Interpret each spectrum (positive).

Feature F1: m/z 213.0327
77.0392  6 = C6H5+
84.9631  7
90.9045  5
104.0495  56 = C7H6N+
105.0455  6 = C6H5N2+
106.0677  7
120.0431  7
131.0373  6
131.0607  100 = C8H7N2+ (loss of H2O3S)
132.0681  15 = C8H8N2+•
133.0761  13 = C8H9N2+ (loss of SO3)
147.0554  35 = C8H7N2O+ (loss of H2O2S)
147.9441  5
148.0619  5
213.0329  22 = precursor
Call: Likely formula C8H8N2O3S ([M+H]+, ion C8H9N2O3S+). tR 138 s.
Structure candidates for C8H8N2O3S [M+H]+, most likely first: 0.21 6-methyl-1H-benzimidazole-2-sulfonic acid, Cc1ccc2nc(S(=O)(=O)O)[nH]c2c1; 0.07 4-methyl-1H-benzimidazole-2-sulfonic acid, Cc1cccc2[nH]c(S(=O)(=O)O)nc12; 0.72 something else

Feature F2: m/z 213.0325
77.0390  6 = C6H5+
92.0512  3
95.0488  3
104.0495  63 = C7H6N+
105.0469  3
120.0430  8
131.0607  100 = C8H7N2+ (loss of H2O3S)
132.0647  12
133.0765  11 = C8H9N2+ (loss of SO3)
147.0556  43 = C8H7N2O+ (loss of H2O2S)
148.0665  3
151.0317  7 = C7H7N2S+ (loss of CH2O3)
213.0310  22 = precursor
Call: Likely formula C8H8N2O3S ([M+H]+, ion C8H9N2O3S+). tR 141 s.
Structure candidates for C8H8N2O3S [M+H]+, most likely first: 0.21 6-methyl-1H-benzimidazole-2-sulfonic acid, Cc1ccc2nc(S(=O)(=O)O)[nH]c2c1; 0.07 4-methyl-1H-benzimidazole-2-sulfonic acid, Cc1cccc2[nH]c(S(=O)(=O)O)nc12; 0.72 something else

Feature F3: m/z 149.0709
77.0397  5
79.0422  3
94.0648  29 = C6H8N+ (loss of C2HNO)
105.0456  10 = C6H5N2+ (loss of C2H4O)
106.0538  21
107.0726  6
119.0612  3
121.0765  36 = C7H9N2+ (loss of CO)
122.0616  3
122.0805  5
134.0474  100 = C7H6N2O+•
135.0504  10
147.0549  4
149.0704  55 = precursor
Call: Likely formula C8H8N2O ([M+H]+, ion C8H9N2O+). tR 187 s.
Structure candidates for C8H8N2O [M+H]+, most likely first: 0.50 5-methyl-1,3-dihydrobenzimidazol-2-one, Cc1ccc2[nH]c(=O)[nH]c2c1; 0.09 4-methyl-1,3-dihydrobenzimidazol-2-one, Cc1cccc2[nH]c(=O)[nH]c12; 0.41 something else

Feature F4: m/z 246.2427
70.0683  2
88.0758  8
106.0859  5
123.0803  2
124.0880  3
200.1970  2
202.2189  5
228.2320  23 = C14H30NO+ (loss of H2O)
229.2349  3
246.2422  100 = precursor
Call: Ion formula C14H32NO2+; adduct and structure open. tR 274 s.

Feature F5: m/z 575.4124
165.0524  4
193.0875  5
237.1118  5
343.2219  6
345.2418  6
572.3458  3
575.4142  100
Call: Not annotated. tR 437 s.

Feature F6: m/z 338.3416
69.0713  45
71.0864  15 = C5H11+
79.0551  16 = C6H7+
81.0708  41 = C6H9+
83.0863  100 = C6H11+
85.1017  20 = C6H13+
86.0606  26 = C4H8NO+
93.0704  48 = C7H9+
95.0860  65 = C7H11+
97.0653  45 = C6H9O+
97.1016  100 = C7H13+
100.0760  49 = C5H10NO+
107.0858  53 = C8H11+
109.1014  47 = C8H13+
111.0807  48 = C7H11O+
111.1169  34 = C8H15+
114.0915  51 = C6H12NO+
121.1014  69 = C9H13+
123.1169  19 = C9H15+
125.0961  35 = C8H13O+
128.1073  34 = C7H14NO+
135.1170  93 = C10H15+
139.1116  33 = C9H15O+
142.1228  21 = C8H16NO+
149.1324  59 = C11H17+
153.1273  23 = C10H17O+
156.1378  16 = C9H18NO+
163.1479  36 = C12H19+
167.1436  14 = C11H19O+
170.1537  12 = C10H20NO+
177.1634  17 = C13H21+
191.1792  11
296.3308  20 = C20H42N+ (loss of C2H2O)
303.3040  34 = C22H39+ (loss of H2O + NH3)
321.3151  32 = C22H41O+ (loss of NH3)
338.3407  58 = precursor
Call: Ion formula C22H44NO+; adduct and structure open. tR 547 s.

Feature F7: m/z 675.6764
83.0866  4
95.0861  3
97.1014  8 = C7H13+
109.1022  5 = C8H13+
111.0809  3
111.1176  7 = C8H15+
114.0916  5 = C6H12NO+
121.1011  6 = C9H13+
123.1170  4 = C9H15+
125.0968  4
125.1325  3
128.1075  5 = C7H14NO+
135.1166  7 = C10H15+
139.1111  4
142.1223  4 = C8H16NO+
149.1325  5 = C11H17+
156.1380  4 = C9H18NO+
163.1486  5 = C12H19+
177.1636  3
184.1706  4
191.1785  3
198.1835  4
212.2001  4
240.2324  3
254.2496  4
303.3041  18 = C22H39+
304.3077  4
321.3148  29 = C22H41O+
322.3185  7
338.3410  100 = C22H44NO+
339.3443  24
340.3445  4
Call: Ion formula C44H87N2O2+; adduct and structure open. Class: Fatty Acyls. tR 548 s.

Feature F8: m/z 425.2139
121.0620  14 = C6H10NaO+
123.0416  41 = C5H8NaO2+
137.0569  28 = C6H10NaO2+
151.0724  10 = C7H12NaO2+
163.0730  17 = C8H12NaO2+
179.0678  43 = C8H12NaO3+
179.1047  24 = C9H16NaO2+
181.0841  37 = C8H14NaO3+
193.0836  31 = C9H14NaO3+
195.0996  40 = C9H16NaO3+
197.1128  9
207.0988  9 = C10H16NaO3+
209.0760  16
219.0986  10 = C11H16NaO3+
221.1136  13
223.0946  18 = C10H16NaO4+
235.0934  9 = C11H16NaO4+
235.1294  20
237.1095  100 = C11H18NaO4+
239.0887  14 = C10H16NaO5+
251.0847  10
251.1251  19 = C12H20NaO4+
253.1059  12
255.1176  11
265.0997  13
267.1201  10 = C12H20NaO5+
279.1252  9
279.1618  9
293.1339  16
295.1516  39 = C14H24NaO5+
307.1498  16
365.1947  14 = C18H30NaO6+ (loss of C2H4O2)
367.2068  10
423.2036  18
423.2316  22
425.2118  33 = precursor
Call: Likely formula C20H34O8 ([M+Na]+, ion C20H34NaO8+). tR 637 s.

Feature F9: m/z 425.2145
121.0624  12 = C6H10NaO+
123.0425  50 = C5H8NaO2+
137.0590  31 = C8H9O2+
151.0736  10 = C7H12NaO2+
163.0739  11 = C8H12NaO2+
177.0890  12 = C9H14NaO2+
179.0681  47 = C8H12NaO3+
179.1032  10
181.0833  28 = C8H14NaO3+
183.0611  12
193.0817  25
195.0983  34 = C9H16NaO3+
197.0770  11
209.0776  16 = C9H14NaO4+
221.1149  16 = C11H18NaO3+
223.0938  26 = C10H16NaO4+
235.0965  9
235.1322  25 = C14H19O3+
237.1103  100 = C11H18NaO4+
238.1096  12
239.0919  14 = C12H15O5+
251.0881  10 = C11H16NaO5+
251.1257  15 = C12H20NaO4+
253.1062  10 = C13H17O5+
253.1415  10 = C12H22NaO4+
255.1207  14 = C11H20NaO5+
277.1398  12
293.1347  14
295.1501  44
296.1489  11
307.1539  10 = C17H23O5+
335.1801  10
365.1935  23 = C18H30NaO6+ (loss of C2H4O2)
423.1920  13
423.2367  19
425.2149  23 = precursor
Call: Likely formula C20H34O8 ([M+Na]+, ion C20H34NaO8+). tR 701 s.

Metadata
Acquired on: maXis
Preparation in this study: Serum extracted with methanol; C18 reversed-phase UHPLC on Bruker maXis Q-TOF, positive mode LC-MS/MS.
Run type: standard
Data set: SD Zoo - Rhino serum - 2020
